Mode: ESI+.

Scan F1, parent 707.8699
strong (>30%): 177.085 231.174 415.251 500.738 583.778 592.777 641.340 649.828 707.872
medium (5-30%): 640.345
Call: Not annotated. tR 4.0 min.

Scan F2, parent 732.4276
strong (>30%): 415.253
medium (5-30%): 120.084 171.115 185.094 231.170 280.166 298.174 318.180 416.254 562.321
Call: C36H58N7O9+; most likely C36H57N7O9 as [M+H]+. No structure assigned. Estimated probability 0.91. tR 4.1 min.
Peaks:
- m/z 415.253 C14H35N6O8+
- m/z 280.166 C14H22N3O3+
- m/z 231.170 C11H23N2O3+
- m/z 185.094 C11H11N3+•

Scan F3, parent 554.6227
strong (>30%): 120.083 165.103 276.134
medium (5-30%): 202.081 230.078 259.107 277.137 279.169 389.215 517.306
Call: Unknown. tR 4.3 min.

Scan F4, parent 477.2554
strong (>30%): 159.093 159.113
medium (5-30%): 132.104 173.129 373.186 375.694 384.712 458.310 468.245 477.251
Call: Unassigned. tR 4.4 min.

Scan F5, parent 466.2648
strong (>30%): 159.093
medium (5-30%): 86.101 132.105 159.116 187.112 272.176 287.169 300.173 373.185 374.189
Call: Not annotated. tR 4.4 min.

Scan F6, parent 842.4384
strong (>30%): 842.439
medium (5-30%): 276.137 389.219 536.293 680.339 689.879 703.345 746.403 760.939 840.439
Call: No confident match or formula. tR 4.5 min.

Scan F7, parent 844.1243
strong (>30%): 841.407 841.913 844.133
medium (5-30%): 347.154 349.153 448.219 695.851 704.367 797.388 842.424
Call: Unknown. tR 4.7 min.

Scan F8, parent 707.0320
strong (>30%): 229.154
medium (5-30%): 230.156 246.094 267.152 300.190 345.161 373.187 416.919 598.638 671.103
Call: Unknown. tR 4.9 min.

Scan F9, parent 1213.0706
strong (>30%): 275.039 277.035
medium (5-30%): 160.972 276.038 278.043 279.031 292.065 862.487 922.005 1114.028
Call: Unknown. tR 5.0 min.

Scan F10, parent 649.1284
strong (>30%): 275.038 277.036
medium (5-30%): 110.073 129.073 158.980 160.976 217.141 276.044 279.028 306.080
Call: No confident match or formula. tR 5.2 min.

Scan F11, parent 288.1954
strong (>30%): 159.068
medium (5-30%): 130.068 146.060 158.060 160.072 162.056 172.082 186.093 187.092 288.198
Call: Ion formula C18H26NO2+; adduct and structure open. Estimated probability 0.97. tR 6.2 min.
Peaks:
- m/z 288.198 C18H26NO2+ (precursor)
- m/z 162.056 C9H8NO2+
- m/z 159.068 C10H9NO+•
- m/z 158.060 C10H8NO+
- m/z 146.060 C9H8NO+

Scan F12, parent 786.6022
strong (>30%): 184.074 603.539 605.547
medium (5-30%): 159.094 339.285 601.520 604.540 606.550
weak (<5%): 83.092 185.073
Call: Ion formula C44H85NO8P+; adduct and structure open. Class: Glycerophospholipids. Estimated probability 0.98. tR 6.3 min.
Peaks:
- m/z 605.547 C39H73O4+
- m/z 604.540 C35H75NO4P+
- m/z 601.520 C39H69O4+

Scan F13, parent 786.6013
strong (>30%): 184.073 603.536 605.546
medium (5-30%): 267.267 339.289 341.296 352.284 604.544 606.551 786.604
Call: [M+H]+ of PC 36:2, C44H84NO8P (rule-based lipid annotation). Sum composition; the individual chains are not resolved. tR 6.3 min.
Peaks:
- m/z 786.604 C44H85NO8P+ (precursor)
- m/z 603.536 C39H71O4+
- m/z 352.284 C21H38NO3+
- m/z 339.289 C21H39O3+

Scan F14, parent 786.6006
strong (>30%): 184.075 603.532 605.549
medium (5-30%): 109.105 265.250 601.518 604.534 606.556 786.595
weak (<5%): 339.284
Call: Ion formula C44H85NO8P+; adduct and structure open. Class: Glycerophospholipids. Estimated probability 0.98. tR 6.4 min.
Peaks:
- m/z 786.595 C44H85NO8P+ (precursor)
- m/z 606.556 C35H77NO4P+
- m/z 605.549 C39H73O4+
- m/z 603.532 C39H71O4+
- m/z 601.518 C39H69O4+

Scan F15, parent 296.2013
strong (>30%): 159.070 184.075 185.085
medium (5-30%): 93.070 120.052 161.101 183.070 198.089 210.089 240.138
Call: Unknown. tR 6.4 min.

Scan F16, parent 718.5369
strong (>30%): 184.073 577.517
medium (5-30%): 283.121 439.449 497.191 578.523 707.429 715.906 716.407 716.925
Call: Ion formula C39H77NO8P+; adduct and structure open. Estimated probability 1.00. tR 6.4 min.
Peaks:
- m/z 577.517 C37H69O4+
- m/z 439.449 C29H59O2+

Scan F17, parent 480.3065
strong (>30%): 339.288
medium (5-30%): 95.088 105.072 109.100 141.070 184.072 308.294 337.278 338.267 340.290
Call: Ion formula C23H47NO7P+; adduct and structure open. Estimated probability 0.99. tR 6.5 min.
Peaks:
- m/z 339.288 C21H39O3+
- m/z 308.294 C20H38NO+
- m/z 141.070 C11H9+

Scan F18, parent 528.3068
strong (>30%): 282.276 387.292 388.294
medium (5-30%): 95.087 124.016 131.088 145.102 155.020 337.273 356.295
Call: LPE 22:5, C27H46NO7P, [M+H]+; lysophosphatidylethanolamine by its class-specific fragments. tR 6.6 min.
Peaks:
- m/z 387.292 C25H39O3+
- m/z 356.295 C24H38NO+
- m/z 337.273 C21H37O3+
- m/z 145.102 C11H13+
- m/z 124.016 C2H7NO3P+
- m/z 95.087 C7H11+

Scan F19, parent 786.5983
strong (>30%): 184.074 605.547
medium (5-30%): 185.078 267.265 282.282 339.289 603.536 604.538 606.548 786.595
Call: PC 36:2, C44H84NO8P, [M+H]+; phosphatidylcholine by its class-specific fragments. Only the total of carbons and double bonds is known. tR 6.6 min.
Peaks:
- m/z 786.595 C44H85NO8P+ (precursor)
- m/z 606.548 C38H72NO4+
- m/z 605.547 C39H73O4+
- m/z 603.536 C39H71O4+
- m/z 339.289 C21H39O3+

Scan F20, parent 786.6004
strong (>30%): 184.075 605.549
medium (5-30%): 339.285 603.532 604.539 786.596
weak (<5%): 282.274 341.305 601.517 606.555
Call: phosphatidylcholine; PC 36:2; C44H84NO8P; [M+H]+. tR 6.6 min.
Peaks:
- m/z 786.596 C44H85NO8P+ (precursor)
- m/z 605.549 C39H73O4+
- m/z 603.532 C39H71O4+
- m/z 601.517 C39H69O4+
- m/z 341.305 C21H41O3+

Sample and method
Species: Homo sapiens
MS platform: maXis
Sample: method: Bruker maXis Impact II, C18 reversed-phase LC-MS/MS; clinical group: cystic fibrosis; material: sputum; extract: ethyl acetate and methanol
Study: Longitudinal CF Sputum Samples
Tags: Cystic Fibrosis
